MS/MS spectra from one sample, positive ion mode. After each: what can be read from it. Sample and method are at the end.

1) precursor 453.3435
453.3436 : 100 = C24H45N4O4+ (precursor)
435.3331 : 34 = C24H43N4O3+ (loss of H2O)
209.1649 : 33 = C12H21N2O+
100.1121 : 33 = C6H14N+
210.1489 : 30 = C12H20NO2+
226.1914 : 12 = C12H24N3O+
336.2281 : 10 = C18H30N3O3+
182.1539 : 9 = C11H20NO+
326.2803 : 6 = C18H36N3O2+
128.0706 : 3 = C6H10NO2+
139.0866 : 3 = C7H11N2O+
228.1595 : 3 = C12H22NO3+
83.0856 : 3 = C6H11+
227.1753 : 2 = C12H23N2O2+
111.0440 : 2 = C6H7O2+
417.3226 : 2 = C24H41N4O2+ (loss of 2 H2O)
127.0866 : 2 = C6H11N2O+
335.2448 : 2 = C18H31N4O2+
140.0706 : 1 = C7H10NO2+
308.2698 : 1
117.1386 : 1
343.3074 : 1
Interpretation: Composition C24H45N4O4+; not identified further. Class: Lactams. Retention 4.6 min.

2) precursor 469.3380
210.1490 : 100 = C12H20NO2+
226.1440 : 53 = C12H20NO3+
469.3382 : 44 = C24H45N4O5+ (precursor)
354.2390 : 35 = C18H32N3O4+
337.2123 : 31 = C18H29N2O4+
198.1489 : 28 = C11H20NO2+
98.0965 : 24 = C6H12N+
100.1121 : 23 = C6H14N+
452.3122 : 23 = C24H42N3O5+ (loss of NH3)
182.1541 : 21 = C11H20NO+
453.3439 : 20
209.1650 : 20 = C12H21N2O+
244.2022 : 18 = C12H26N3O2+
227.1756 : 16 = C12H23N2O2+
451.3271 : 15 = C24H43N4O4+ (loss of H2O)
128.0706 : 14 = C6H10NO2+
342.2755 : 12 = C18H36N3O3+
228.1598 : 11 = C12H22NO3+
325.2487 : 11 = C18H33N2O3+
336.2281 : 10 = C18H30N3O3+
116.1071 : 9 = C6H14NO+
81.0701 : 8 = C6H9+
Interpretation: C24H45N4O5+; most likely C24H44N4O5 as [M+H]+. No structure assigned. Class: Fatty Acyls. Retention 4.6 min.

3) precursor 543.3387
182.1176 : 100 = C10H16NO2+
100.0393 : 44 = C4H6NO2+
525.3282 : 42 = C26H45N4O7+ (loss of H2O)
309.1810 : 38 = C16H25N2O4+
327.1916 : 29 = C16H27N2O5+
210.1489 : 29 = C12H20NO2+
543.3387 : 22 = C26H47N4O8+ (precursor)
200.1281 : 21 = C10H18NO3+
199.1441 : 21 = C10H19N2O2+
100.1121 : 17 = C6H14N+
83.0857 : 15 = C6H11+
507.3175 : 15 = C26H43N4O6+ (loss of 2 H2O)
308.1969 : 11 = C16H26N3O3+
182.1527 : 10
443.3230 : 9 = C22H43N4O5+
217.1548 : 9 = C10H21N2O3+
425.3120 : 7
281.1858 : 6 = C15H25N2O3+
128.0706 : 4 = C6H10NO2+
209.1651 : 4 = C12H21N2O+
343.3072 : 4
117.1386 : 3
Interpretation: C26H47N4O8+; most likely C26H46N4O8 as [M+H]+. No structure assigned. Retention 4.7 min.

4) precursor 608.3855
89.0598 : 100 = C4H9O2+
133.0860 : 68 = C6H13O3+
177.1123 : 18 = C8H17O4+
87.0442 : 15 = C4H7O2+
591.3596 : 6
131.0704 : 5
175.0971 : 3
221.1385 : 3 = C10H21O5+
608.3849 : 2 = C26H58NO14+ (precursor)
117.0912 : 2 = C6H13O2+
107.0702 : 2
283.1759 : 1
103.0391 : 1
Interpretation: [M+NH4]+ of C26H54O14. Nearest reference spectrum HO-PEG13-OH, OCCOCCOCCOCCOCCOCCOCCOCCOCCOCCOCCOCCOCCO; the fit is partial, so an isomer is as likely. Retention 4.7 min.

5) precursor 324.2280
180.1384 : 100 = C11H18NO+
110.0601 : 70 = C6H8NO+
307.2017 : 46 = C17H27N2O3+ (loss of NH3)
324.2265 : 18 = C17H30N3O3+ (precursor)
197.1649 : 15 = C11H21N2O+
82.0653 : 10 = C5H8N+
128.0706 : 4
98.0965 : 3
100.0757 : 3
138.1277 : 3
112.0757 : 2
111.0441 : 2
98.0601 : 2
279.2071 : 2
307.1304 : 1
114.0914 : 1
306.2154 : 1
289.1913 : 1
Interpretation: Composition C17H30N3O3+; not identified further. Retention 4.7 min.

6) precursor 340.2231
196.1331 : 100 = C11H18NO2+
323.1965 : 69 = C17H27N2O4+ (loss of NH3)
114.0549 : 66 = C5H8NO2+
213.1597 : 17 = C11H21N2O2+
340.2229 : 17 = C17H30N3O4+ (precursor)
295.2016 : 16 = C16H27N2O3+ (loss of CH3NO)
126.0549 : 11 = C6H8NO2+
86.0601 : 10 = C4H8NO+
98.0600 : 6 = C5H8NO+
128.0705 : 5 = C6H10NO2+
100.0756 : 4 = C5H10NO+
83.0856 : 4 = C6H11+
111.0440 : 3
279.2068 : 2
168.1381 : 1
Interpretation: Tentative composition C17H30N3O4+. Retention 4.7 min.

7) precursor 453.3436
453.3438 : 100 = C24H45N4O4+ (precursor)
435.3332 : 32 = C24H43N4O3+ (loss of H2O)
209.1650 : 30 = C12H21N2O+
100.1121 : 27 = C6H14N+
210.1490 : 27 = C12H20NO2+
226.1916 : 10 = C12H24N3O+
336.2283 : 10 = C18H30N3O3+
182.1541 : 8 = C11H20NO+
326.2803 : 6 = C18H36N3O2+
128.0706 : 3 = C6H10NO2+
139.0865 : 2 = C7H11N2O+
228.1597 : 2 = C12H22NO3+
227.1756 : 2 = C12H23N2O2+
83.0857 : 2 = C6H11+
111.0441 : 2 = C6H7O2+
417.3229 : 2 = C24H41N4O2+ (loss of 2 H2O)
335.2444 : 1 = C18H31N4O2+
127.0867 : 1 = C6H11N2O+
308.2698 : 1
140.0707 : 1
192.1381 : 1
117.1388 : 1
Interpretation: Composition C24H45N4O4+; not identified further. Class: Lactams. Retention 4.7 min.

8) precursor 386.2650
210.1489 : 100 = C12H20NO2+
182.1540 : 25 = C11H20NO+
369.2386 : 22 = C19H33N2O5+ (loss of NH3)
337.2123 : 21 = C18H29N2O4+ (loss of CH7NO)
386.2655 : 20 = C19H36N3O5+ (precursor)
242.1752 : 19 = C13H24NO3+
100.1121 : 19 = C6H14N+
128.0706 : 13 = C6H10NO2+
259.2018 : 13 = C13H27N2O3+
228.1596 : 12 = C12H22NO3+
114.0914 : 10 = C6H12NO+
111.0441 : 10 = C6H7O2+
227.1755 : 9 = C12H23N2O2+
354.2390 : 7 = C18H32N3O4+ (loss of CH4O)
140.0706 : 5 = C7H10NO2+
100.0757 : 4 = C5H10NO+
209.1650 : 4
224.1282 : 3
83.0856 : 3
256.1546 : 2
96.0808 : 2
241.1547 : 2
Interpretation: C19H36N3O5+; most likely C19H35N3O5 as [M+H]+. No structure assigned. Retention 4.7 min.

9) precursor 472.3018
114.0914 : 100 = C6H12NO+
196.1333 : 69 = C11H18NO2+
472.3027 : 45 = C23H42N3O7+ (precursor)
323.1967 : 39 = C17H27N2O4+
454.2915 : 31 = C23H40N3O6+ (loss of H2O)
114.0551 : 26 = C5H8NO2+
455.3497 : 26
210.1491 : 18 = C12H20NO2+
341.2076 : 12 = C17H29N2O5+
242.1388 : 12 = C12H20NO4+
100.1121 : 11 = C6H14N+
213.1599 : 11 = C11H21N2O2+
231.1705 : 9 = C11H23N2O3+
214.1438 : 8 = C11H20NO3+
182.1541 : 6 = C11H20NO+
437.3392 : 6
322.2130 : 5 = C17H28N3O3+
209.1649 : 5 = C12H21N2O+
126.0550 : 4 = C6H8NO2+
358.2704 : 4 = C18H36N3O4+
86.0601 : 4
168.1385 : 3
Interpretation: C23H42N3O7+; most likely C23H41N3O7 as [M+H]+. No structure assigned. Retention 4.7 min.

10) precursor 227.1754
100.1121 : 100 = C6H14N+
227.1755 : 51 = C12H23N2O2+ (precursor)
210.1489 : 46 = C12H20NO2+ (loss of NH3)
209.1651 : 29 = C12H21N2O+ (loss of H2O)
182.1540 : 17 = C11H20NO+ (loss of CH3NO)
213.1780 : 6
83.0857 : 5 = C6H11+
141.1148 : 3
128.0707 : 2
199.1807 : 2
117.1386 : 2
170.1540 : 2
100.0757 : 2
198.1489 : 2
111.0440 : 1
110.0602 : 1
121.1012 : 1
139.0867 : 1
123.0804 : 1
82.0652 : 1
107.0855 : 1
109.0648 : 1
Interpretation: Composition C12H23N2O2+; not identified further. Possibly formed in the source. Retention 4.8 min.

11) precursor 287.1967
128.1070 : 100 = C7H14NO+
255.1705 : 93 = C13H23N2O3+ (loss of CH4O)
83.0857 : 37 = C6H11+
184.1333 : 26 = C10H18NO2+
145.1336 : 20 = C7H17N2O+
287.1969 : 17 = C14H27N2O4+ (precursor)
214.1440 : 14 = C11H20NO3+ (loss of C3H7NO)
156.1384 : 13 = C9H18NO+
227.1756 : 12 = C12H23N2O2+ (loss of C2H4O2)
111.0441 : 11 = C6H7O2+
100.1121 : 10 = C6H14N+
259.2017 : 8 = C13H27N2O3+ (loss of CO)
196.1333 : 7 = C11H18NO2+ (loss of C3H9NO2)
86.0965 : 6 = C5H12N+
83.0493 : 6 = C5H7O+
115.0754 : 5 = C6H11O2+
129.0546 : 5 = C6H9O3+
143.0704 : 4
251.1643 : 4
237.1601 : 3
195.1016 : 3
177.0911 : 3
Interpretation: Composition C14H27N2O4+; not identified further. Retention 4.8 min.

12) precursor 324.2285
180.1383 : 100 = C11H18NO+
110.0601 : 69 = C6H8NO+
307.2017 : 52 = C17H27N2O3+ (loss of NH3)
324.2273 : 23 = C17H30N3O3+ (precursor)
197.1649 : 15 = C11H21N2O+
82.0653 : 9 = C5H8N+
114.0914 : 8 = C6H12NO+
241.1547 : 5 = C12H21N2O3+ (loss of C5H9N)
128.0707 : 4
100.0757 : 3
138.1278 : 3
98.0965 : 3
112.0757 : 2
111.0441 : 2
279.2071 : 2
98.0600 : 2
289.1913 : 1
179.1261 : 1
289.1432 : 1
306.2181 : 1
224.1283 : 1
Interpretation: Composition C17H30N3O3+; not identified further. Retention 4.8 min.

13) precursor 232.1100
204.1151 : 100 = C10H19ClNO+ (loss of CO)
232.1103 : 32 = C11H19ClNO2+ (precursor)
122.0732 : 13 = C5H13ClN+
196.1333 : 8 = C11H18NO2+ (loss of HCl)
214.1438 : 7
105.0466 : 7 = C5H10Cl+
186.1045 : 5 = C10H17ClN+ (loss of CH2O2)
88.1121 : 4
168.1384 : 4
85.0649 : 4
83.0493 : 3
214.1000 : 3
111.0441 : 3
145.0497 : 2
186.1489 : 1
100.0759 : 1
174.1278 : 1
85.0285 : 1
172.1332 : 1
190.0993 : 1
Interpretation: Composition C11H19ClNO2+; not identified further. Retention 4.8 min.

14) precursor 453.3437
453.3438 : 100 = C24H45N4O4+ (precursor)
435.3333 : 32 = C24H43N4O3+ (loss of H2O)
209.1650 : 30 = C12H21N2O+
100.1121 : 29 = C6H14N+
210.1489 : 27 = C12H20NO2+
226.1915 : 11 = C12H24N3O+
336.2282 : 9 = C18H30N3O3+
182.1540 : 8 = C11H20NO+
326.2803 : 5 = C18H36N3O2+
128.0706 : 3 = C6H10NO2+
139.0866 : 3 = C7H11N2O+
228.1596 : 2 = C12H22NO3+
111.0440 : 2 = C6H7O2+
83.0857 : 2 = C6H11+
238.1608 : 2
227.1753 : 2 = C12H23N2O2+
417.3230 : 2 = C24H41N4O2+ (loss of 2 H2O)
335.2445 : 2 = C18H31N4O2+
237.1572 : 1
127.0866 : 1 = C6H11N2O+
239.1629 : 1
140.0707 : 1 = C7H10NO2+
Interpretation: Composition C24H45N4O4+; not identified further. Class: Lactams. Retention 4.8 min.

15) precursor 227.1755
100.1121 : 100 = C6H14N+
227.1756 : 45 = C12H23N2O2+ (precursor)
209.1650 : 29 = C12H21N2O+ (loss of H2O)
83.0857 : 4 = C6H11+
121.1012 : 2
123.0804 : 2
117.1386 : 2
139.0867 : 1
210.1491 : 1
Interpretation: Composition C12H23N2O2+; not identified further. Retention 4.9 min.

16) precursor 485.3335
271.1185 : 100 = C13H19O6+
237.1575 : 80
210.1489 : 73 = C12H20NO2+
100.0757 : 47 = C5H10NO+
485.3340 : 41 = C24H45N4O6+ (precursor)
115.0754 : 36 = C6H11O2+
192.1020 : 23 = C11H14NO2+
468.3071 : 19 = C24H42N3O6+ (loss of NH3)
242.1388 : 19 = C12H20NO4+
182.1541 : 18 = C11H20NO+
337.2124 : 16 = C18H29N2O4+
100.1121 : 14 = C6H14N+
244.2021 : 14 = C12H26N3O2+
358.2703 : 12 = C18H36N3O4+
227.1755 : 11 = C12H23N2O2+
128.0706 : 11 = C6H10NO2+
210.1152 : 11 = C14H14N2+•
354.2396 : 10 = C18H32N3O4+
341.2438 : 10 = C18H33N2O4+
209.1650 : 8 = C12H21N2O+
228.1598 : 7 = C12H22NO3+
235.1419 : 7
Interpretation: C24H45N4O6+; most likely C24H44N4O6 as [M+H]+. No structure assigned. Retention 4.9 min.

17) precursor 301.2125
142.1227 : 100 = C8H16NO+
269.1861 : 62 = C14H25N2O3+ (loss of CH4O)
100.1121 : 43 = C6H14N+
301.2130 : 24 = C15H29N2O4+ (precursor)
159.1493 : 23 = C8H19N2O+
210.1490 : 22 = C12H20NO2+ (loss of C3H9NO2)
228.1596 : 14 = C12H22NO3+ (loss of C3H7NO)
110.0965 : 13 = C7H12N+
111.0441 : 9 = C6H7O2+
98.0965 : 6 = C6H12N+
83.0857 : 5 = C6H11+
115.0754 : 4
182.1539 : 4
129.0546 : 3
128.0706 : 3
208.1334 : 3
259.2018 : 2
143.0703 : 2
241.1911 : 2
83.0493 : 2
240.1598 : 2
283.2015 : 2
Interpretation: C15H29N2O4+; most likely C15H28N2O4 as [M+H]+. No structure assigned. Class: Fatty Acyls. Retention 4.9 min.
Chance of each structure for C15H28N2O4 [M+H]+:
CC(=O)NCCCCCCNC(=O)CCCCCC(=O)O (in silico), p=0.06
COC(=O)CCCCC(=O)NCCCCCCNC(C)=O (in silico), p=0.06
none of these, p=0.88

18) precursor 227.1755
100.1121 : 100 = C6H14N+
227.1756 : 46 = C12H23N2O2+ (precursor)
209.1653 : 29 = C12H21N2O+ (loss of H2O)
83.0857 : 4 = C6H11+
109.1012 : 3
123.0805 : 3
151.1119 : 2
117.1386 : 2
121.1012 : 2
139.0868 : 1
125.0962 : 1
99.0441 : 1
107.0855 : 1
Interpretation: Composition C12H23N2O2+; not identified further. Retention 5.0 min.

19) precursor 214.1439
168.1384 : 100 = C10H18NO+ (loss of CH2O2)
196.1332 : 82 = C11H18NO2+ (loss of H2O)
86.0965 : 16 = C5H12N+
111.0441 : 12 = C6H7O2+
182.1176 : 11 = C10H16NO2+ (loss of CH4O)
112.0757 : 9 = C6H10NO+
128.0706 : 9 = C6H10NO2+ (loss of C5H10O)
140.0706 : 8 = C7H10NO2+ (loss of C4H10O)
164.1072 : 6 = C10H14NO+ (loss of CH6O2)
214.1435 : 6 = C11H20NO3+ (precursor)
197.1173 : 5 = C11H17O3+ (loss of NH3)
100.0757 : 5 = C5H10NO+
178.1227 : 3
179.1067 : 2
83.0493 : 2
150.1277 : 2
84.0809 : 1
154.1227 : 1
129.0546 : 1
85.0649 : 1
135.1168 : 1
82.0652 : 1
Interpretation: Composition C11H20NO3+; not identified further. Retention 5.0 min.

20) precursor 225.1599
208.1332 : 100 = C12H18NO2+ (loss of NH3)
180.1383 : 52 = C11H18NO+ (loss of CH3NO)
98.0964 : 51 = C6H12N+
128.0706 : 11 = C6H10NO2+ (loss of C6H11N)
225.1609 : 11 = C12H21N2O2+ (precursor)
207.0793 : 7
100.0757 : 5 = C5H10NO+
111.0440 : 5 = C6H7O2+
85.0649 : 5 = C5H9O+
207.1377 : 3
95.0855 : 3
124.0758 : 3
151.0754 : 2
81.0700 : 2
189.1273 : 2
100.0392 : 1
123.0804 : 1
107.0855 : 1
161.1326 : 1
101.0426 : 1
119.0855 : 1
82.0286 : 1
Interpretation: Composition C12H21N2O2+; not identified further. Retention 5.0 min.

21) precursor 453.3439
453.3443 : 100 = C24H45N4O4+ (precursor)
435.3334 : 32 = C24H43N4O3+ (loss of H2O)
210.1490 : 30 = C12H20NO2+
209.1650 : 29 = C12H21N2O+
100.1121 : 28 = C6H14N+
226.1916 : 10 = C12H24N3O+
336.2285 : 9 = C18H30N3O3+
182.1541 : 9 = C11H20NO+
326.2802 : 6 = C18H36N3O2+
128.0706 : 4 = C6H10NO2+
114.0914 : 4 = C6H12NO+
196.1334 : 3 = C11H18NO2+
139.0865 : 3 = C7H11N2O+
83.0857 : 3 = C6H11+
228.1599 : 3 = C12H22NO3+
111.0441 : 3 = C6H7O2+
227.1756 : 2 = C12H23N2O2+
417.3232 : 2 = C24H41N4O2+ (loss of 2 H2O)
308.2693 : 2 = C18H34N3O+
114.0551 : 2 = C5H8NO2+
140.0707 : 2 = C7H10NO2+
323.1965 : 2 = C17H27N2O4+
Interpretation: Composition C24H45N4O4+; not identified further. Class: Lactams. Retention 5.0 min.

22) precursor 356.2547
114.0914 : 100 = C6H12NO+
210.1490 : 75 = C12H20NO2+
100.1121 : 47 = C6H14N+
182.1540 : 33 = C11H20NO+
283.7176 : 27
141.1148 : 24
209.1650 : 21 = C12H21N2O+
140.1070 : 21 = C8H14NO+
143.0259 : 17
227.1755 : 15 = C12H23N2O2+
128.0706 : 14 = C6H10NO2+
131.1179 : 14 = C6H15N2O+
199.1804 : 13 = C11H23N2O+
93.0699 : 12 = C7H9+
111.0441 : 12 = C6H7O2+
155.1123 : 11
282.1940 : 11 = C15H26N2O3+•
321.1326 : 10
217.0629 : 10
339.1432 : 9
326.2802 : 9
347.2493 : 8
Interpretation: Composition C18H34N3O4+; not identified further. Another ion of the same compound would help confirm this. Retention 5.1 min.

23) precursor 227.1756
100.1121 : 100 = C6H14N+
227.1756 : 47 = C12H23N2O2+ (precursor)
209.1650 : 31 = C12H21N2O+ (loss of H2O)
83.0857 : 4 = C6H11+
210.1496 : 2
182.1541 : 2
117.1386 : 2
123.0805 : 2
139.0865 : 1
121.1012 : 1
109.0649 : 1
107.0856 : 1
Interpretation: Composition C12H23N2O2+; not identified further. Retention 5.1 min.

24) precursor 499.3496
114.0914 : 100 = C6H12NO+
210.1490 : 89 = C12H20NO2+
499.3492 : 59 = C25H47N4O6+ (precursor)
241.1548 : 23 = C12H21N2O3+
369.2386 : 20 = C19H33N2O5+
182.1540 : 19 = C11H20NO+
337.2123 : 16 = C18H29N2O4+
100.1121 : 16 = C6H14N+
242.1752 : 16 = C13H24NO3+
128.0706 : 13 = C6H10NO2+
228.1596 : 12 = C12H22NO3+
467.3234 : 11 = C24H43N4O5+ (loss of CH4O)
259.2018 : 10 = C13H27N2O3+
224.1283 : 10 = C12H18NO3+
96.0808 : 9 = C6H10N+
209.1650 : 7 = C12H21N2O+
206.1176 : 7 = C12H16NO2+
111.0441 : 7 = C6H7O2+
227.1756 : 7 = C12H23N2O2+
481.3390 : 6 = C25H45N4O5+ (loss of H2O)
340.2598 : 5 = C18H34N3O3+
140.0707 : 4 = C7H10NO2+
Interpretation: C25H47N4O6+; most likely C25H46N4O6 as [M+H]+. No structure assigned. Class: Fatty Acyls. Retention 5.1 min.

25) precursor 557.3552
182.1177 : 100 = C10H16NO2+
100.0393 : 38 = C4H6NO2+
309.1811 : 38 = C16H25N2O4+
539.3441 : 29 = C27H47N4O7+ (loss of H2O)
210.1490 : 27 = C12H20NO2+
557.3551 : 21 = C27H49N4O8+ (precursor)
214.1439 : 16 = C11H20NO3+
100.1121 : 16 = C6H14N+
199.1442 : 15 = C10H19N2O2+
327.1917 : 14 = C16H27N2O5+
83.0857 : 13 = C6H11+
525.3285 : 11 = C26H45N4O7+ (loss of CH4O)
308.1972 : 11 = C16H26N3O3+
200.1282 : 11 = C10H18NO3+
341.2074 : 11 = C17H29N2O5+
507.3180 : 11 = C26H43N4O6+ (loss of CH6O2)
231.1706 : 8 = C11H23N2O3+
457.3385 : 7 = C23H45N4O5+
115.0390 : 6 = C5H7O3+
128.0707 : 5 = C6H10NO2+
228.1597 : 4 = C12H22NO3+
209.1651 : 4 = C12H21N2O+
Interpretation: C27H49N4O8+; most likely C27H48N4O8 as [M+H]+. No structure assigned. Class: Fatty Acyls. Retention 5.1 min.
Chance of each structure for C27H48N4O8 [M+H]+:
COC(=O)CCC(=O)NCCCCCCNC(=O)CCCCC(=O)NCCCCCCNC(=O)CCC(=O)O (in silico), p=0.10
none of these, p=0.90

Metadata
Source given for the study: environmental samples
Instrument: Q Exactive
Preparation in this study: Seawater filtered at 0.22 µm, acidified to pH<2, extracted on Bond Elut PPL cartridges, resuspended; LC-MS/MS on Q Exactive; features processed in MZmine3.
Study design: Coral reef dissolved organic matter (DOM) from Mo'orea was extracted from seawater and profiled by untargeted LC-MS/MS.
Method: Q Exactive LC-MS/MS, PPL extract
Setting: coral reef, Mo'orea
Material: seawater DOM (PPL extract)
Study: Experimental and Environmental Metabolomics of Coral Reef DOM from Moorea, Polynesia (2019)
Keywords: Dissolved organic matter, DOM, Marine metabolomics, Coral reef
